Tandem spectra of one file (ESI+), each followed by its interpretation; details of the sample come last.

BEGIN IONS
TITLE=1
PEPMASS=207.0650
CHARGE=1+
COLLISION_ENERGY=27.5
65.0393 9 C5H5+
91.0547 100 C7H7+ benzyl/tropylium
118.0414 7
119.0493 90 C8H7O+ (C3H4O3 lost)
132.0205 7
147.0439 71 C9H7O2+ coumaroyl acylium
147.1166 7
149.0231 10 C8H5O3+ (C3H6O lost)
157.0397 10
164.0467 7
175.0388 79 C10H7O3+ (CH4O lost)
179.0701 9 C10H11O3+ (CO lost)
192.0415 12 C10H8O4+•
207.0649 38 precursor
END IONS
Sinapic acid, C11H12O5, [M+H-H2O]+, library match (level 2). SMILES COc1cc(C=CC(=O)O)cc(OC)c1O Stereochemistry is not determined. Compound class: Phenylpropanoids and polyketides / Cinnamic acids and derivatives.

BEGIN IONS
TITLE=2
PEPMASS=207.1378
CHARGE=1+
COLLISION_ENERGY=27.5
81.0705 26 C6H9+
85.0290 98 C4H5O2+
91.0547 33 C7H7+
95.0859 66 C7H11+
105.0701 39 C8H9+
107.0858 27 C8H11+
119.0857 56 C9H11+ (C4H8O2 lost)
121.1011 31 C9H13+ (C4H6O2 lost)
123.0806 37 C8H11O+ (C5H8O lost)
123.1169 68 C9H15+ (C4H4O2 lost)
147.1165 54 C11H15+ (C2H4O2 lost)
149.0959 68 C10H13O+ (C3H6O lost)
189.1272 52 C13H17O+ (H2O lost)
207.1377 100 precursor
END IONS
Composition C13H19O2+; not identified further. (p = 0.99).
Candidates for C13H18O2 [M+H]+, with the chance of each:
CC1=C(C(=O)C=CCO)C(C)(C)CC=C1: 0.16
CC(=O)C=C(O)C1=C(C)C=CCC1(C)C: 0.09
something else: 0.75

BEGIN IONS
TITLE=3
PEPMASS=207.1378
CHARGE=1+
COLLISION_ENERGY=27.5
81.0705 21 C6H9+
85.0290 91 C4H5O2+
91.0547 41 C7H7+
105.0702 48 C8H9+
119.0493 26 C8H7O+ (C5H12O lost)
119.0857 48 C9H11+ (C4H8O2 lost)
121.1013 26 C9H13+ (C4H6O2 lost)
123.1169 55 C9H15+ (C4H4O2 lost)
147.1166 60 C11H15+ (C2H4O2 lost)
156.0933 25 C12H12+•
161.0595 40
175.0390 20
189.1272 53 C13H17O+ (H2O lost)
207.1378 100 precursor
END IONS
Composition C13H19O2+; not identified further. (p = 1.00).

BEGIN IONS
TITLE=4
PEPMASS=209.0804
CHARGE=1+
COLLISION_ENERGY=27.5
78.0470 18 C6H6+•
79.0548 18 C6H7+
91.0547 55 C7H7+
93.0339 38 C6H5O+
93.0703 29 C7H9+
95.0496 30 C6H7O+
106.0416 88 C7H6O+•
121.0649 91 C8H9O+ (C3H4O3 lost)
125.0598 23 C7H9O2+ (C4H4O2 lost)
149.0596 100 C9H9O2+ (C2H4O2 lost)
153.0909 19 C9H13O2+ (C2O2 lost)
177.0545 33 C10H9O3+ (CH4O lost)
181.0857 18 C10H13O3+ (CO lost)
209.0804 16 precursor
END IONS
Composition C11H13O4+; not identified further. (p = 1.00).

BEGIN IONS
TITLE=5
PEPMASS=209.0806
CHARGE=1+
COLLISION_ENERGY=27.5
65.0394 15 C5H5+
91.0547 47 C7H7+
93.0340 34 C6H5O+
93.0703 19 C7H9+
95.0495 25 C6H7O+
103.0545 20 C8H7+
106.0416 87 C7H6O+•
121.0649 80 C8H9O+ (C3H4O3 lost)
125.0598 25 C7H9O2+ (C4H4O2 lost)
149.0596 100 C9H9O2+ (C2H4O2 lost)
153.0910 17 C9H13O2+ (C2O2 lost)
177.0545 36 C10H9O3+ (CH4O lost)
181.0857 20 C10H13O3+ (CO lost)
209.0807 19 precursor
END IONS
Composition C11H13O4+; not identified further. (p = 1.00).

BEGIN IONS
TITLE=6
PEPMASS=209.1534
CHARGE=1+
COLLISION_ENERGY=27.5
81.0705 25 C6H9+
91.0547 24 C7H7+
95.0495 16 C6H7O+
106.0417 16 C7H6O+•
107.0859 32 C8H11+
109.0650 34 C7H9O+
121.0649 16 C8H9O+ (C5H12O lost)
121.1013 25 C9H13+ (C4H8O2 lost)
133.1011 100 C10H13+ (C3H8O2 lost)
135.0804 24 C9H11O+ (C4H10O lost)
137.0960 76 C9H13O+ (C4H8O lost)
149.0596 21
149.1323 21 C11H17+ (C2H4O2 lost)
191.1430 15 C13H19O+ (H2O lost)
END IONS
Composition C13H21O2+; not identified further. (p = 1.00).
Candidates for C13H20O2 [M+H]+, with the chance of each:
CC1=CC(=O)CC(C)(C)C1C=CC(C)O: 0.35
something else: 0.65

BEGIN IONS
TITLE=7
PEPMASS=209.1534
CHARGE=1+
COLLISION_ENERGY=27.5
55.0550 28 C4H7+
69.0706 9 C5H9+
83.0497 33 C5H7O+
83.0861 15 C6H11+
93.0704 33 C7H9+
95.0496 19 C6H7O+
107.0858 31 C8H11+
109.0650 11 C7H9O+
109.1016 9 C8H13+
121.1013 100 C9H13+ (C4H8O2 lost)
151.1117 14 C10H15O+ (C3H6O lost)
163.1479 19 C12H19+ (CH2O2 lost)
167.1430 23 C11H19O+ (C2H2O lost)
209.1536 16 precursor
END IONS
Composition C13H21O2+; not identified further. (p = 1.00).

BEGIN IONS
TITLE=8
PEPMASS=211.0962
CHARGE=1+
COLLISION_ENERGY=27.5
79.0548 14 C6H7+
91.0547 16 C7H7+
95.0495 13 C6H7O+
105.0702 25 C8H9+
119.0493 10 C8H7O+ (C3H8O3 lost)
123.0441 48 C7H7O2+ (C4H8O2 lost)
133.0647 18 C9H9O+ (C2H6O3 lost)
150.0672 11 C9H10O2+•
151.0752 28 C9H11O2+ (C2H4O2 lost)
165.0908 11 C10H13O2+ (CH2O2 lost)
167.0703 12 C9H11O3+ (C2H4O lost)
179.0700 100 C10H11O3+ (CH4O lost)
193.0857 28 C11H13O3+ (H2O lost)
211.0961 14 precursor
END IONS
Composition C11H15O4+; not identified further. (p = 1.00).

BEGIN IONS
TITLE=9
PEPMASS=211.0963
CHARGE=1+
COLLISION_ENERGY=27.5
79.0549 12 C6H7+
91.0547 14 C7H7+
105.0702 25 C8H9+
118.0415 9
119.0494 9 C8H7O+ (C3H8O3 lost)
123.0442 43 C7H7O2+ (C4H8O2 lost)
133.0648 24 C9H9O+ (C2H6O3 lost)
150.0675 13 C9H10O2+•
151.0752 26 C9H11O2+ (C2H4O2 lost)
165.0910 13 C10H13O2+ (CH2O2 lost)
167.0702 13 C9H11O3+ (C2H4O lost)
179.0701 100 C10H11O3+ (CH4O lost)
193.0858 34 C11H13O3+ (H2O lost)
211.0964 16 precursor
END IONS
Composition C11H15O4+; not identified further. (p = 1.00).

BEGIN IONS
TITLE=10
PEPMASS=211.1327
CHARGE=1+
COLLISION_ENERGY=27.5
55.0550 50 C4H7+
67.0550 34 C5H7+
79.0548 32 C6H7+
81.0340 100 C5H5O+
81.0704 42 C6H9+
83.0497 47 C5H7O+
83.0861 26 C6H11+
91.0546 32 C7H7+
93.0702 21 C7H9+
95.0496 36 C6H7O+
105.0702 24 C8H9+
119.0856 21 C9H11+ (C3H8O3 lost)
157.1009 16 C12H13+ (3 H2O lost)
193.1221 39 C12H17O2+ (H2O lost)
END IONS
Composition C12H19O3+; not identified further. (p = 1.00).
Candidates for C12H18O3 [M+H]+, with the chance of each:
2-furan-octanoic acid, O=C(O)CCCCCCCc1ccco1: 0.47
something else: 0.53

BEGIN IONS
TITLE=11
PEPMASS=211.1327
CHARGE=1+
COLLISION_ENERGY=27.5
55.0550 42 C4H7+
67.0549 34 C5H7+
79.0548 34 C6H7+
81.0340 100 C5H5O+
81.0704 39 C6H9+
83.0497 49 C5H7O+
83.0861 31 C6H11+
91.0546 34 C7H7+
93.0702 19 C7H9+
95.0495 35 C6H7O+
105.0701 25 C8H9+
119.0856 21 C9H11+ (C3H8O3 lost)
175.1116 17 C12H15O+ (2 H2O lost)
193.1220 33 C12H17O2+ (H2O lost)
END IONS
Composition C12H19O3+; not identified further. (p = 1.00).
Candidates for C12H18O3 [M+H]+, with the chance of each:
2-furan-octanoic acid, O=C(O)CCCCCCCc1ccco1: 0.47
something else: 0.53

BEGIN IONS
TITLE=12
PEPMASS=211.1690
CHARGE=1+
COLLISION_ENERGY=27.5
67.0549 32 C5H7+
81.0704 33 C6H9+
95.0859 58 C7H11+
107.0857 32 C8H11+
109.1014 100 C8H13+
111.0806 42 C7H11O+
119.0856 39
121.1012 28 C9H13+ (C4H10O2 lost)
123.0804 50 C8H11O+ (C5H12O lost)
133.1011 38 C10H13+ (C3H10O2 lost)
135.1167 49 C10H15+ (C3H8O2 lost)
137.0959 96 C9H13O+ (C4H10O lost)
175.1479 52 C13H19+ (2 H2O lost)
193.1584 30 C13H21O+ (H2O lost)
END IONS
Composition C13H23O2+; not identified further. (p = 1.00).

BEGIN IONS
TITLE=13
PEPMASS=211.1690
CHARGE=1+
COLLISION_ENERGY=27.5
67.0549 29 C5H7+
81.0705 35 C6H9+
95.0859 56 C7H11+
107.0858 29 C8H11+
109.1014 100 C8H13+
111.0807 46 C7H11O+
119.0856 43
121.1013 24 C9H13+ (C4H10O2 lost)
123.0805 51 C8H11O+ (C5H12O lost)
133.1011 35 C10H13+ (C3H10O2 lost)
135.1168 47 C10H15+ (C3H8O2 lost)
137.0960 100 C9H13O+ (C4H10O lost)
175.1479 55 C13H19+ (2 H2O lost)
193.1586 32 C13H21O+ (H2O lost)
END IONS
Composition C13H23O2+; not identified further. (p = 1.00).

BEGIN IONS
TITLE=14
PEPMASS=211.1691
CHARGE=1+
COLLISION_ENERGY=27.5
67.0549 29 C5H7+
69.0706 20 C5H9+
81.0705 30 C6H9+
83.0497 18 C5H7O+
95.0860 47 C7H11+
107.0858 28 C8H11+
109.1014 100 C8H13+
119.0857 28
123.0806 24 C8H11O+ (C5H12O lost)
133.1010 28 C10H13+ (C3H10O2 lost)
135.1168 54 C10H15+ (C3H8O2 lost)
137.0960 22 C9H13O+ (C4H10O lost)
175.1481 26 C13H19+ (2 H2O lost)
193.1584 17 C13H21O+ (H2O lost)
END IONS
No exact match. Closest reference: 12-Hydroxy lauric acid, O=C(O)CCCCCCCCCCCO ([M+H-H2O]+ 199.1693), shifted by +12.0000 (+C). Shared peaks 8, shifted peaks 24. Ion formula C13H23O2+. Treat the relationship as a lead only.

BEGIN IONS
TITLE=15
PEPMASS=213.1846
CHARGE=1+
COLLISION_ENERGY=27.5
55.0551 15 C4H7+
69.0706 26 C5H9+
81.0705 23 C6H9+
83.0861 14 C6H11+
93.0704 21 C7H9+
95.0859 48 C7H11+
99.0807 21 C6H11O+
107.0858 47 C8H11+
109.1014 11 C8H13+
111.0807 17 C7H11O+
121.1013 80
135.1168 15 C10H15+ (C3H10O2 lost)
177.1636 100 C13H21+ (2 H2O lost)
195.1741 13 C13H23O+ (H2O lost)
END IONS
Ion C13H25O2+, likely [M+H]+ of C13H24O2; structure open. (p = 0.89).

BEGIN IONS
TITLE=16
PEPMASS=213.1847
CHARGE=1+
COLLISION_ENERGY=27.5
55.0551 15 C4H7+
69.0706 18 C5H9+
81.0705 22 C6H9+
83.0862 15 C6H11+
93.0703 18 C7H9+
95.0860 53 C7H11+
99.0808 20 C6H11O+
107.0858 46 C8H11+
111.0807 15 C7H11O+
121.1014 79
135.1167 14 C10H15+ (C3H10O2 lost)
137.1324 11 C10H17+ (C3H8O2 lost)
177.1637 100 C13H21+ (2 H2O lost)
195.1738 11 C13H23O+ (H2O lost)
END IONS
Ion C13H25O2+, likely [M+H]+ of C13H24O2; structure open. (p = 0.89).

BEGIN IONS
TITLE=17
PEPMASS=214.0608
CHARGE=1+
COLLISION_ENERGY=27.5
68.0138 6 C3H2NO+
120.0445 64 C7H6NO+ (*Oc1ccccc1C#N)
187.0500 100 C10H7N2O2+ (HCN lost)
214.0608 85 precursor
END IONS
Level 2: Azoxystrobin-metabolite | C11H7N3O2 | [M+H]+ | N#Cc1ccccc1Oc1cc(O)ncn1.

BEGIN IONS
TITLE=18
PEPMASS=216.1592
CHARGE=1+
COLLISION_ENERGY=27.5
86.0969 100 C5H12N+
128.1070 46 C7H14NO+ (*CN(CCCC)C(C)=O)
170.1173 45 C9H16NO2+ (C2H6O lost)
174.1487 7 C9H20NO2+ (C2H2O lost)
END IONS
[M+H]+, C11H21NO3, CCCCN(CCC(=O)OCC)C(C)=O, Ethyl 3-(N-butylacetamido)propionate [level 2]. Compound class: Organic acids and derivatives > Carboxylic acids and derivatives.

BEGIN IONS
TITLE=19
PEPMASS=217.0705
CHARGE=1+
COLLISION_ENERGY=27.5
55.0551 27 C4H7+
69.0342 49 C4H5O+
73.0291 13 C3H5O2+
83.0497 46 C5H7O+
85.0290 30 C4H5O2+
89.0603 9 C4H9O2+
97.0288 100 C5H5O2+
101.0602 15 C5H9O2+
111.0443 62 C6H7O2+
115.0392 60 C5H7O3+
129.0546 10 C6H9O3+ (C3H4O3 lost)
155.0700 73 C8H11O3+ (CH2O3 lost)
157.0495 25 C7H9O4+ (C2H4O2 lost)
173.0807 43 C8H13O4+ (CO2 lost)
END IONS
Composition C9H13O6+; not identified further. (p = 1.00).

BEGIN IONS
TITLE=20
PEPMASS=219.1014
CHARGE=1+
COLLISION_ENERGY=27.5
128.0623 8
129.0699 35 C10H9+ (C3H6O3 lost)
131.0856 34 C10H11+ (C3H4O3 lost)
141.0698 28 C11H9+ (C2H6O3 lost)
157.0648 23 C11H9O+ (C2H6O2 lost)
158.0725 18 C11H10O+•
159.0804 27 C11H11O+ (C2H4O2 lost)
169.0645 14 C12H9O+ (CH6O2 lost)
174.0675 75 C11H10O2+•
175.0753 14 C11H11O2+ (C2H4O lost)
186.0676 17 C12H10O2+•
189.0909 96 C12H13O2+ (CH2O lost)
201.0908 42 C13H13O2+ (H2O lost)
219.1014 100 precursor
END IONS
Composition C13H15O3+; not identified further. (p = 1.00).

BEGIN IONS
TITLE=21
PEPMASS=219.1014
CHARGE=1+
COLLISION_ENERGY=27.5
91.0547 12 C7H7+
129.0699 42 C10H9+ (C3H6O3 lost)
131.0854 37 C10H11+ (C3H4O3 lost)
141.0697 36 C11H9+ (C2H6O3 lost)
157.0646 25 C11H9O+ (C2H6O2 lost)
158.0726 22 C11H10O+•
159.0804 29 C11H11O+ (C2H4O2 lost)
169.0646 16 C12H9O+ (CH6O2 lost)
174.0674 81 C11H10O2+•
175.0752 12 C11H11O2+ (C2H4O lost)
186.0674 20 C12H10O2+•
189.0907 100 C12H13O2+ (CH2O lost)
201.0907 39 C13H13O2+ (H2O lost)
219.1013 89 precursor
END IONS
Composition C13H15O3+; not identified further. (p = 1.00).

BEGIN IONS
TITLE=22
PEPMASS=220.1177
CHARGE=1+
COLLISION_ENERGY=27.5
70.0294 8 C3H4NO+
72.0451 16 C3H6NO+
85.0654 12 C5H9O+
90.0554 100 C3H8NO2+
98.0240 16 C4H4NO2+
103.0756 9 C5H11O2+ (*C(O)C(C)(C)CO)
116.0344 14 C4H6NO3+ (*C(=O)NCCC(=O)O)
124.0757 20 C7H10NO+ (C2H8O4 lost)
142.0860 8 C7H12NO2+ (C2H6O3 lost)
175.0866 9
184.0968 20 C9H14NO3+ (2 H2O lost)
202.1072 29 C9H16NO4+ (H2O lost)
205.1586 9
220.1173 30 precursor
END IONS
C9H17NO5, seen as [M+H]+. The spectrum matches pantothenic acid, CC(C)(CO)C(O)C(=O)NCCC(=O)O (MSI level 2). Belongs to Organic oxygen compounds / Organooxygen compounds.

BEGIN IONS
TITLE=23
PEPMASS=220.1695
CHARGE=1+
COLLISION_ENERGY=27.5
118.0653 11 C8H8N+
132.0807 3 C9H10N+ (C5H12O lost)
146.0963 3 C10H12N+ (C4H10O lost)
162.0912 6 C10H12NO+ (C4H10 lost)
176.1074 5 C11H14NO+ (C3H8 lost)
176.1432 30 C12H18N+ (C2H4O lost)
177.1151 2
190.1222 3 C12H16NO+ (C2H6 lost)
220.1694 100 precursor
END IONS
Ion C14H22NO+, likely [M+H]+ of C14H21NO; structure open. (p = 0.98).
Candidates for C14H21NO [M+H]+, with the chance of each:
4-(4-butylphenyl)morpholine, CCCCc1ccc(N2CCOCC2)cc1: 0.14
4-[4-(2-methylpropyl)phenyl]morpholine, CC(C)Cc1ccc(N2CCOCC2)cc1: 0.05
4-[3-(2-methylpropyl)phenyl]morpholine, CC(C)Cc1cccc(N2CCOCC2)c1: 0.04
something else: 0.77

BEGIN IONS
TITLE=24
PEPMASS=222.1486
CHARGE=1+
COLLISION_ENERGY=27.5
55.0187 42 C3H3O+
67.0550 14 C5H7+
68.0502 32 C4H6N+
81.0704 17 C6H9+
95.0734 13
96.0812 14 C6H10N+
106.0654 29 C7H8N+
122.0601 100 C7H8NO+
124.0757 24 C7H10NO+ (C6H10O lost)
152.0705 17 C8H10NO2+ (C5H10 lost)
153.0783 18 C8H11NO2+•
176.1432 43 C12H18N+ (CH2O2 lost)
204.1380 18 C13H18NO+ (H2O lost)
222.1485 78 precursor
END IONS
Composition C13H20NO2+; not identified further. (p = 0.98).

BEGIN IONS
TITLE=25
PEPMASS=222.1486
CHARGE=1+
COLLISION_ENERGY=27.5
69.0706 21 C5H9+
71.0499 11 C4H7O+
135.0678 17 C8H9NO+•
136.0756 83 C8H10NO+ (C5H10O lost)
148.0754 7 C9H10NO+ (C4H10O lost)
152.0705 4 C8H10NO2+ (C5H10 lost)
153.0784 4
154.0861 8 C8H12NO2+ (C5H8 lost)
160.0759 5 C10H10NO+ (C3H10O lost)
166.0862 21 C9H12NO2+ (C4H8 lost)
175.0993 5
176.1432 5 C12H18N+ (CH2O2 lost)
204.1381 100 C13H18NO+ (H2O lost)
222.1486 80 precursor
END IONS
Composition C13H20NO2+; not identified further. (p = 1.00).

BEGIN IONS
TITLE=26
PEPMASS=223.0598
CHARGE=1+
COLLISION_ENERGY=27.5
55.0187 23 C3H3O+
79.0548 8 C6H7+
95.0496 9 C6H7O+
101.0237 13 C4H5O3+
105.0338 100 C7H5O+
123.0442 7 C7H7O2+
223.0592 7 precursor
END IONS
Ion C11H11O5+, likely [M+H]+ of C11H10O5; structure open. Likely class: Benzene and substituted derivatives. (p = 0.86).

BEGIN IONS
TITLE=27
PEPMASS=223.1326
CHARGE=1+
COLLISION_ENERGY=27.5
56.9656 6
81.0705 8 C6H9+
91.0546 6 C7H7+
93.0704 8 C7H9+
105.0702 7 C8H9+
107.0857 7 C8H11+
121.1013 7 C9H13+
123.1168 5 C9H15+
139.0753 9 C8H11O2+ (C5H8O lost)
149.0231 10
159.1167 5 C12H15+ (CH2O2 + H2O lost)
179.1065 17 C11H15O2+ (C2H4O lost)
205.1219 18 C13H17O2+ (H2O lost)
223.1325 100 precursor
END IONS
Composition C13H19O3+; not identified further. (p = 1.00).

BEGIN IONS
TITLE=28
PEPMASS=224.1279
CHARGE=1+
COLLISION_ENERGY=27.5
79.0546 7 C6H7+
83.0498 7 C5H7O+
91.0549 11 C7H7+
103.0545 13 C8H7+
105.0701 32 C8H9+
107.0493 6 C7H7O+
118.0652 14 C8H8N+
120.0810 21 C8H10N+
126.0105 9
128.0621 8
160.1120 100 C11H14N+ (CH2O2 + H2O lost)
178.1225 80 C11H16NO+ (CH2O2 lost)
206.1173 15 C12H16NO2+ (H2O lost)
224.1278 32 precursor
END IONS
Composition C12H18NO3+; not identified further. Likely class: Carboxylic acids and derivatives. (p = 1.00).

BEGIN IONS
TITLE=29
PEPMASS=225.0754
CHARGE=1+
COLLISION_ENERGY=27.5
65.0393 4 C5H5+
91.0547 60 C7H7+ benzyl/tropylium
105.0701 4
118.0415 7
119.0493 63 C8H7O+
147.0439 47 C9H7O2+ coumaroyl acylium
149.0232 8 C8H5O3+ (C3H8O2 lost)
157.0398 7
164.0465 7
175.0388 85 C10H7O3+ (CH6O2 lost)
179.0704 5 C10H11O3+ (CH2O2 lost)
192.0415 29 C10H8O4+•
207.0649 100 C11H11O4+ (H2O lost)
END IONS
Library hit: Sinapic acid; C11H12O5; [M+H]+; C(=O)(O)C=Cc1cc(OC)c(O)c(OC)c1. (Cinnamic acids and derivatives).

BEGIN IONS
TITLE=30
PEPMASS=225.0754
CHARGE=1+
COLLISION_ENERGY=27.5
65.0393 4 C5H5+
91.0547 60 C7H7+ benzyl/tropylium
105.0701 4
118.0415 7
119.0493 63 C8H7O+
147.0439 47 C9H7O2+ coumaroyl acylium
149.0232 8 C8H5O3+ (C3H8O2 lost)
157.0398 7
164.0465 7
175.0388 85 C10H7O3+ (CH6O2 lost)
179.0704 5 C10H11O3+ (CH2O2 lost)
192.0415 29 C10H8O4+•
207.0649 100 C11H11O4+ (H2O lost)
END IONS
Level 2: Sinapic acid | C11H12O5 | [M+H]+ | c1(O)c(OC)cc(C=CC(=O)O)cc1OC. Compound class: Phenylpropanoids and polyketides / Cinnamic acids and derivatives.

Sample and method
Organism listed for the study: Aconitum carmichaelii
MS platform: Q Exactive
Study: Reference metabolome of Aconitum carmichaelii, several tissues, redundant spectra removed
